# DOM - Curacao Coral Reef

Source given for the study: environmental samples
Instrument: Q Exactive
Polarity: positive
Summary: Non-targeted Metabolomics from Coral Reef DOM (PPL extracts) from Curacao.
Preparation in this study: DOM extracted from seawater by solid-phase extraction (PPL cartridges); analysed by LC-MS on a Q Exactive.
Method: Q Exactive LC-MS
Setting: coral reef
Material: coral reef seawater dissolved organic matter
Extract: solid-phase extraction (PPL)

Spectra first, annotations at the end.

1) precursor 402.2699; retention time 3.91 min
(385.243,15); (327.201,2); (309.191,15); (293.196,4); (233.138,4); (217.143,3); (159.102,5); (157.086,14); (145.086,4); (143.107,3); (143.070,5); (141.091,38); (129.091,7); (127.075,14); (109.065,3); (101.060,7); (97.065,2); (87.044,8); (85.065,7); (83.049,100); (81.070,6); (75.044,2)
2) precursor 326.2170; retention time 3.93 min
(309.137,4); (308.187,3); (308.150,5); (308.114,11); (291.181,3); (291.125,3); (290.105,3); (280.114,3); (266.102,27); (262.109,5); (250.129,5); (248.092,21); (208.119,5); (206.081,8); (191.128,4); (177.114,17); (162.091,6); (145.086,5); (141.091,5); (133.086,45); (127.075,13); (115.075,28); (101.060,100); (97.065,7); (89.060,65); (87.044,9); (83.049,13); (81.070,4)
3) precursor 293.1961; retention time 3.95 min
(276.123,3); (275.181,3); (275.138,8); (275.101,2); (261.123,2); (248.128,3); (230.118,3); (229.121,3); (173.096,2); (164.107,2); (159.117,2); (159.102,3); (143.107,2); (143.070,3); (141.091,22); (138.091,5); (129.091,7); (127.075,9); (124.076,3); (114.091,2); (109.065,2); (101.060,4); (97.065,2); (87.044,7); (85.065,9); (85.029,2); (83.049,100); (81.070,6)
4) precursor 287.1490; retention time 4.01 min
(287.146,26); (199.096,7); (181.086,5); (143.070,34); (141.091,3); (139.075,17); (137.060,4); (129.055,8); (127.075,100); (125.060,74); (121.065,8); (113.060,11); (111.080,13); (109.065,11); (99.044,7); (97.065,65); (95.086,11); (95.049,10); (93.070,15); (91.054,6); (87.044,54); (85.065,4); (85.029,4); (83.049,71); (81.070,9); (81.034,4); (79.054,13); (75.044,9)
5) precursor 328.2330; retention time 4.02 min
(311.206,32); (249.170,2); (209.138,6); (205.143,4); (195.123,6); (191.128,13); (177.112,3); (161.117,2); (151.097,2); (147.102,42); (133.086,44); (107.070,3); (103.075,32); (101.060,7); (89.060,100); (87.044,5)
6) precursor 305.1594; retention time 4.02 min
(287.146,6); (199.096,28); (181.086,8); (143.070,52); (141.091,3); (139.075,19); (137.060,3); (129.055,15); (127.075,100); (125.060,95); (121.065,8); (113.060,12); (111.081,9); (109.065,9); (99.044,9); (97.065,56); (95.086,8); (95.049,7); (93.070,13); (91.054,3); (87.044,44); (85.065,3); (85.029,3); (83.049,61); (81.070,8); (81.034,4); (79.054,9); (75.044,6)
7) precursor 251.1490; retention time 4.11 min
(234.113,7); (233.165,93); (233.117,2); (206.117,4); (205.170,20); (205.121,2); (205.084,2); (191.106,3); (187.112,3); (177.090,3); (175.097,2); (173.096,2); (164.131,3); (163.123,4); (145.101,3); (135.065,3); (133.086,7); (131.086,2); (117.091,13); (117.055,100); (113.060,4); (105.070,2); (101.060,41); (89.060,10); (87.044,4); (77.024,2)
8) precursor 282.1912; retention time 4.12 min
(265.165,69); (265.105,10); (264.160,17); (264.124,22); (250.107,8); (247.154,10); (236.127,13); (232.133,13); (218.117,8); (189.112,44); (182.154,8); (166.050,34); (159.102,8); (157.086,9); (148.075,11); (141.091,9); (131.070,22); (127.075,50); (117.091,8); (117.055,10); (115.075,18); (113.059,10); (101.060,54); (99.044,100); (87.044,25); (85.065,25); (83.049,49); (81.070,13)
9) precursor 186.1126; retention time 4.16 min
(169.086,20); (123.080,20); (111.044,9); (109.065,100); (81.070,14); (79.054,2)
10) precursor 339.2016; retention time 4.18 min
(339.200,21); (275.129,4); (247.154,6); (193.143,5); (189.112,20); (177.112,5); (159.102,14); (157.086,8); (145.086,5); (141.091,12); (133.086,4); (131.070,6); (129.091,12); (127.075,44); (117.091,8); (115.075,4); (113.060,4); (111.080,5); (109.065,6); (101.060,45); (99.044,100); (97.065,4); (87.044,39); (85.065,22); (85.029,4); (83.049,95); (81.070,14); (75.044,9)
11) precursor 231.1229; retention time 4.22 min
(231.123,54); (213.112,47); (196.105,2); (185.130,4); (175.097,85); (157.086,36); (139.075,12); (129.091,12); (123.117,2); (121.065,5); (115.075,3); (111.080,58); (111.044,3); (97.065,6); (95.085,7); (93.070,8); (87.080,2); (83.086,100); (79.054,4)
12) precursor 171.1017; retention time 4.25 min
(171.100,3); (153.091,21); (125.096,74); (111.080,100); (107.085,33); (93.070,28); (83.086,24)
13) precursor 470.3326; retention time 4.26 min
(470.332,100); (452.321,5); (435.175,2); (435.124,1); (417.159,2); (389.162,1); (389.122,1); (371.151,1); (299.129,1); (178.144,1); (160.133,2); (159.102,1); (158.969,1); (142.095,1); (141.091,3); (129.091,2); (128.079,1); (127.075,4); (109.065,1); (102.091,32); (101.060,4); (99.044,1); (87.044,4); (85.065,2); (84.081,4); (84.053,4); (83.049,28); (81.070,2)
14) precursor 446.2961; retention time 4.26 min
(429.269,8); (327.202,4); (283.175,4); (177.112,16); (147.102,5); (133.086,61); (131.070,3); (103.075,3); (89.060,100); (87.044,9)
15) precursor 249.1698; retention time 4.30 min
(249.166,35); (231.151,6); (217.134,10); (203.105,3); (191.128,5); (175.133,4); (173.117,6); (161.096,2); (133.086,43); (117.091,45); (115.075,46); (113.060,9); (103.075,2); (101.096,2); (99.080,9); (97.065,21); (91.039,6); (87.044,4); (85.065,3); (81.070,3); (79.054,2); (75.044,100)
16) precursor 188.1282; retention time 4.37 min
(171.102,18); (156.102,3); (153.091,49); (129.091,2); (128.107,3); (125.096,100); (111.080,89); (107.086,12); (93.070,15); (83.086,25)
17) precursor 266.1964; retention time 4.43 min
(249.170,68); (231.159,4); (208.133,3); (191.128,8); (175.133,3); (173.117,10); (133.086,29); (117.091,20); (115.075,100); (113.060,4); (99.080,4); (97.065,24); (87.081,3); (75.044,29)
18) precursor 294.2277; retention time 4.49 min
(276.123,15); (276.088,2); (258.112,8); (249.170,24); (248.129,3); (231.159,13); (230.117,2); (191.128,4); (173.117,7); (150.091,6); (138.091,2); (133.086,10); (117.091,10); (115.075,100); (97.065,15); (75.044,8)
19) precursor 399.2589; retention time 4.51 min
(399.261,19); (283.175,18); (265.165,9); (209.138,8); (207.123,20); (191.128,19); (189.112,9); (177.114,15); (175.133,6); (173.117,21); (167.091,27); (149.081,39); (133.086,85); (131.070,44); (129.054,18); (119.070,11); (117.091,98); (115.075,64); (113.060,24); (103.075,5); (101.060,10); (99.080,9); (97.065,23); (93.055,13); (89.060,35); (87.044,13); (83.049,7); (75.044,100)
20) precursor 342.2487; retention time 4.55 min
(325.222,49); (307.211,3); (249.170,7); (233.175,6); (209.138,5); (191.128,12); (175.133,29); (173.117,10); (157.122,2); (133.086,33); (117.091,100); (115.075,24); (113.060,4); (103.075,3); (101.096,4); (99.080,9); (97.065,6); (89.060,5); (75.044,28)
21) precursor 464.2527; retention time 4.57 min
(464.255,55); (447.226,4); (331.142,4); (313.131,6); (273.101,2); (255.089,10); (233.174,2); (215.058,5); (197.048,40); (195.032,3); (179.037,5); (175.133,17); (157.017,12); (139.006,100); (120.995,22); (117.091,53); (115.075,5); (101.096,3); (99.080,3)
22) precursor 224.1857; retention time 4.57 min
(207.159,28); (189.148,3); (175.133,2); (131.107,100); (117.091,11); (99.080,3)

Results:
1 (402.2699): C17H40NO9+; most likely C17H36O9 as [M+NH4]+. No structure assigned.
Ranked candidates for C17H36O9 [M+NH4]+: CC(O)COCC(COCC(C)O)(COCC(C)O)COCC(O)CO (in silico), p=0.10 | 2,3,4,5-tetrakis(2-methoxyethoxy)pentan-1-ol, COCCOCC(OCCOC)C(OCCOC)C(CO)OCCOC, p=0.05 | something else, p=0.85
Peak assignments: 81.070 = C6H9+ | 83.049 = C5H7O+ | 85.065 = C5H9O+ | 87.044 = C4H7O2+ | 101.060 = C5H9O2+ | 127.075 = C7H11O2+ | 129.091 = C7H13O2+ | 141.091 = C8H13O2+ | 143.070 = C7H11O3+ | 145.086 = C7H13O3+ | 157.086 = C8H13O3+ | 159.102 = C8H15O3+ | 293.196 = C14H29O6+ | 309.191 = C14H29O7+ | 385.243 = C17H37O9+
2 (326.2170): C14H32NO7+; most likely C14H28O7 as [M+NH4]+. No structure assigned.
Ranked candidates for C14H28O7 [M+NH4]+: C=COCCOCCOCCOCCOCCOCCO, p=0.16 | 21-Crown-7, C1COCCOCCOCCOCCOCCOCCO1, p=0.04 | something else, p=0.80
Peak assignments: 81.070 = C6H9+ | 83.049 = C5H7O+ | 87.044 = C4H7O2+ | 89.060 = C4H9O2+ | 97.065 = C6H9O+ | 101.060 = C5H9O2+ | 115.075 = C6H11O2+ | 127.075 = C7H11O2+ | 133.086 = C6H13O3+ | 141.091 = C8H13O2+ | 145.086 = C7H13O3+ | 162.091 = C10H12NO+ | 177.114 = C11H15NO+• | 191.128 = C9H19O4+ | 208.119 = C8H18NO5+
3 (293.1961): C14H29O6+; most likely C14H28O6 as [M+H]+. No structure assigned.
Peak assignments: 81.070 = C6H9+ | 83.049 = C5H7O+ | 85.065 = C5H9O+ | 87.044 = C4H7O2+ | 127.075 = C7H11O2+ | 129.091 = C7H13O2+ | 141.091 = C8H13O2+
4 (287.1490): The ion is C14H23O6+.
Peak assignments: 75.044 = C3H7O2+ | 79.054 = C6H7+ | 81.070 = C6H9+ | 83.049 = C5H7O+ | 85.029 = C4H5O2+ | 87.044 = C4H7O2+ | 91.054 = C7H7+ | 93.070 = C7H9+ | 95.049 = C6H7O+ | 95.086 = C7H11+ | 97.065 = C6H9O+ | 99.044 = C5H7O2+ | 109.065 = C7H9O+ | 111.080 = C7H11O+ | 113.060 = C6H9O2+ | 121.065 = C8H9O+ | 125.060 = C7H9O2+ | 127.075 = C7H11O2+ | 129.055 = C6H9O3+ | 139.075 = C8H11O2+ | 143.070 = C7H11O3+ | 181.086 = C10H13O3+ | 199.096 = C10H15O4+ | 287.146 = precursor
5 (328.2330): C14H34NO7+; most likely C14H30O7 as [M+NH4]+. No structure assigned. Class: Organooxygen compounds.
Ranked candidates for C14H30O7 [M+NH4]+: OCCCOCCOCCOCCOCCOCCCO, p=0.10 | OCCCOCCCOCCOCCOCCOCCO (in silico), p=0.05 | CC(O)COC(C)COCCOCCOCCOCCO (in silico), p=0.04 | something else, p=0.81
Peak assignments: 87.044 = C4H7O2+ | 89.060 = C4H9O2+ | 101.060 = C5H9O2+ | 103.075 = C5H11O2+ | 133.086 = C6H13O3+ | 147.102 = C7H15O3+ | 195.123 = C8H19O5+ | 209.138 = C9H21O5+ | 311.206 = C14H31O7+
6 (305.1594): Tentative composition C14H25O7+.
Peak assignments: 75.044 = C3H7O2+ | 79.054 = C6H7+ | 81.070 = C6H9+ | 83.049 = C5H7O+ | 87.044 = C4H7O2+ | 93.070 = C7H9+ | 95.049 = C6H7O+ | 95.086 = C7H11+ | 97.065 = C6H9O+ | 99.044 = C5H7O2+ | 109.065 = C7H9O+ | 111.081 = C7H11O+ | 113.060 = C6H9O2+ | 121.065 = C8H9O+ | 125.060 = C7H9O2+ | 127.075 = C7H11O2+ | 129.055 = C6H9O3+ | 139.075 = C8H11O2+ | 143.070 = C7H11O3+ | 199.096 = C10H15O4+
7 (251.1490): C11H23O6+; most likely C11H22O6 as [M+H]+. No structure assigned.
Peak assignments: 89.060 = C4H9O2+ | 101.060 = C5H9O2+ | 113.060 = C6H9O2+ | 117.055 = C5H9O3+ | 117.091 = C6H13O2+ | 133.086 = C6H13O3+
8 (282.1912): C12H28NO6+; most likely C12H24O6 as [M+NH4]+. No structure assigned.
Peak assignments: 81.070 = C6H9+ | 83.049 = C5H7O+ | 85.065 = C5H9O+ | 87.044 = C4H7O2+ | 99.044 = C5H7O2+ | 101.060 = C5H9O2+ | 113.059 = C6H9O2+ | 115.075 = C6H11O2+ | 117.055 = C5H9O3+ | 117.091 = C6H13O2+ | 127.075 = C7H11O2+ | 131.070 = C6H11O3+ | 141.091 = C8H13O2+ | 182.154 = C11H20NO+ | 189.112 = C9H17O4+ | 247.154 = C12H23O5+ | 265.165 = C12H25O6+
9 (186.1126): The ion is C9H16NO3+.
Peak assignments: 81.070 = C6H9+ | 109.065 = C7H9O+ | 111.044 = C6H7O2+ | 123.080 = C8H11O+ | 169.086 = C9H13O3+
10 (339.2016): C15H31O8+; most likely C15H30O8 as [M+H]+. No structure assigned.
Peak assignments: 75.044 = C3H7O2+ | 81.070 = C6H9+ | 83.049 = C5H7O+ | 85.065 = C5H9O+ | 87.044 = C4H7O2+ | 99.044 = C5H7O2+ | 101.060 = C5H9O2+ | 109.065 = C7H9O+ | 111.080 = C7H11O+ | 117.091 = C6H13O2+ | 127.075 = C7H11O2+ | 129.091 = C7H13O2+ | 131.070 = C6H11O3+ | 141.091 = C8H13O2+ | 145.086 = C7H13O3+ | 157.086 = C8H13O3+ | 159.102 = C8H15O3+ | 177.112 = C8H17O4+ | 189.112 = C9H17O4+ | 193.143 = C9H21O4+ | 247.154 = C12H23O5+ | 339.200 = precursor
11 (231.1229): The ion is C11H19O5+.
Ranked candidates for C11H18O5 [M+H]+: 8-(oxiran-2-ylmethoxy)-8-oxooctanoic acid, O=C(O)CCCCCCC(=O)OCC1CO1, p=0.24 | O=C1CCCCCCC(=O)OC(CO)CO1 (in silico), p=0.03 | something else, p=0.73
Peak assignments: 83.086 = C6H11+ | 93.070 = C7H9+ | 95.085 = C7H11+ | 97.065 = C6H9O+ | 111.080 = C7H11O+ | 121.065 = C8H9O+ | 129.091 = C7H13O2+ | 139.075 = C8H11O2+ | 157.086 = C8H13O3+ | 175.097 = C8H15O4+ | 213.112 = C11H17O4+ | 231.123 = precursor
12 (171.1017): C9H15O3+; most likely C9H14O3 as [M+H]+. No structure assigned. Class: Lactones.
Peak assignments: 83.086 = C6H11+ | 93.070 = C7H9+ | 107.085 = C8H11+ | 111.080 = C7H11O+ | 125.096 = C8H13O+ | 153.091 = C9H13O2+ | 171.100 = precursor
13 (470.3326): Level 4: C22H48NO9+.
Peak assignments: 81.070 = C6H9+ | 83.049 = C5H7O+ | 84.081 = C5H10N+ | 85.065 = C5H9O+ | 87.044 = C4H7O2+ | 101.060 = C5H9O2+ | 102.091 = C5H12NO+ | 109.065 = C7H9O+ | 127.075 = C7H11O2+ | 129.091 = C7H13O2+ | 141.091 = C8H13O2+ | 160.133 = C8H18NO2+ | 452.321 = C22H46NO8+ | 470.332 = precursor
14 (446.2961): C19H44NO10+; most likely C19H40O10 as [M+NH4]+. No structure assigned.
Ranked candidates for C19H40O10 [M+NH4]+: CC(O)COCCOCCOCCOCCOCCOCCOCCOCCO, p=0.27 | CC(CO)OCCOCCOCCOCCOCCOCCOCCOCCO (in silico), p=0.09 | nonaethylene glycol monomethyl ether, COCCOCCOCCOCCOCCOCCOCCOCCOCCO, p=0.07 | OCCCOCCOCCOCCOCCOCCOCCOCCOCCO (in silico), p=0.04 | something else, p=0.53
Peak assignments: 87.044 = C4H7O2+ | 89.060 = C4H9O2+ | 133.086 = C6H13O3+ | 147.102 = C7H15O3+ | 177.112 = C8H17O4+ | 429.269 = C19H41O10+
15 (249.1698): The ion is C12H25O5+.
Peak assignments: 75.044 = C3H7O2+ | 87.044 = C4H7O2+ | 91.039 = C3H7O3+ | 97.065 = C6H9O+ | 99.080 = C6H11O+ | 113.060 = C6H9O2+ | 115.075 = C6H11O2+ | 117.091 = C6H13O2+ | 133.086 = C6H13O3+ | 173.117 = C9H17O3+ | 175.133 = C9H19O3+ | 191.128 = C9H19O4+
16 (188.1282): The ion is C9H18NO3+.
Peak assignments: 83.086 = C6H11+ | 93.070 = C7H9+ | 107.086 = C8H11+ | 111.080 = C7H11O+ | 125.096 = C8H13O+ | 153.091 = C9H13O2+ | 171.102 = C9H15O3+
17 (266.1964): C12H28NO5+; most likely C12H24O5 as [M+NH4]+. No structure assigned.
Peak assignments: 75.044 = C3H7O2+ | 97.065 = C6H9O+ | 99.080 = C6H11O+ | 115.075 = C6H11O2+ | 117.091 = C6H13O2+ | 133.086 = C6H13O3+ | 173.117 = C9H17O3+ | 191.128 = C9H19O4+ | 231.159 = C12H23O4+ | 249.170 = C12H25O5+
18 (294.2277): C14H32NO5+; most likely C14H28O5 as [M+NH4]+. No structure assigned.
Peak assignments: 75.044 = C3H7O2+ | 97.065 = C6H9O+ | 115.075 = C6H11O2+ | 117.091 = C6H13O2+ | 133.086 = C6H13O3+ | 150.091 = C9H12NO+ | 191.128 = C9H19O4+ | 231.159 = C12H23O4+ | 249.170 = C12H25O5+
19 (399.2589): C18H39O9+; most likely C18H38O9 as [M+H]+. No structure assigned.
Peak assignments: 75.044 = C3H7O2+ | 83.049 = C5H7O+ | 87.044 = C4H7O2+ | 89.060 = C4H9O2+ | 93.055 = C3H9O3+ | 97.065 = C6H9O+ | 99.080 = C6H11O+ | 101.060 = C5H9O2+ | 103.075 = C5H11O2+ | 113.060 = C6H9O2+ | 115.075 = C6H11O2+ | 117.091 = C6H13O2+ | 119.070 = C5H11O3+ | 129.054 = C6H9O3+ | 131.070 = C6H11O3+ | 133.086 = C6H13O3+ | 149.081 = C6H13O4+ | 167.091 = C6H15O5+ | 173.117 = C9H17O3+ | 175.133 = C9H19O3+ | 189.112 = C9H17O4+ | 191.128 = C9H19O4+ | 207.123 = C9H19O5+ | 209.138 = C9H21O5+ | 265.165 = C12H25O6+ | 283.175 = C12H27O7+ | 399.261 = precursor
20 (342.2487): C15H36NO7+; most likely C15H32O7 as [M+NH4]+. No structure assigned. Class: Glycerolipids.
Peak assignments: 75.044 = C3H7O2+ | 89.060 = C4H9O2+ | 97.065 = C6H9O+ | 99.080 = C6H11O+ | 101.096 = C6H13O+ | 113.060 = C6H9O2+ | 115.075 = C6H11O2+ | 117.091 = C6H13O2+ | 133.086 = C6H13O3+ | 173.117 = C9H17O3+ | 175.133 = C9H19O3+ | 209.138 = C9H21O5+ | 233.175 = C12H25O4+ | 249.170 = C12H25O5+ | 325.222 = C15H33O7+
21 (464.2527): C18H42NO10S+; most likely C18H38O10S as [M+NH4]+. No structure assigned.
Peak assignments: 115.075 = C6H11O2+ | 117.091 = C6H13O2+ | 120.995 = C3H5O3S+ | 139.006 = C3H7O4S+ | 157.017 = C3H9O5S+ | 175.133 = C9H19O3+ | 179.037 = C6H11O4S+ | 197.048 = C6H13O5S+ | 215.058 = C6H15O6S+ | 255.089 = C9H19O6S+ | 331.142 = C12H27O8S+ | 464.255 = precursor
22 (224.1857): C10H26NO4+; most likely C10H22O4 as [M+NH4]+. No structure assigned. Class: Organooxygen compounds.
Ranked candidates for C10H22O4 [M+NH4]+: COCC(C)OCC(C)OCC(C)O, p=0.08 | 3-[3-(3-methoxypropoxy)propoxy]propan-1-ol, COCCCOCCCOCCCO, p=0.07 | 1-[1-(2-methoxypropoxy)propan-2-yloxy]propan-2-ol, COC(C)COCC(C)OCC(C)O, p=0.07 | 1-[2-(2-methoxypropoxy)propoxy]propan-2-ol, COC(C)COC(C)COCC(C)O, p=0.03 | something else, p=0.75
Peak assignments: 117.091 = C6H13O2+ | 131.107 = C7H15O2+ | 207.159 = C10H23O4+
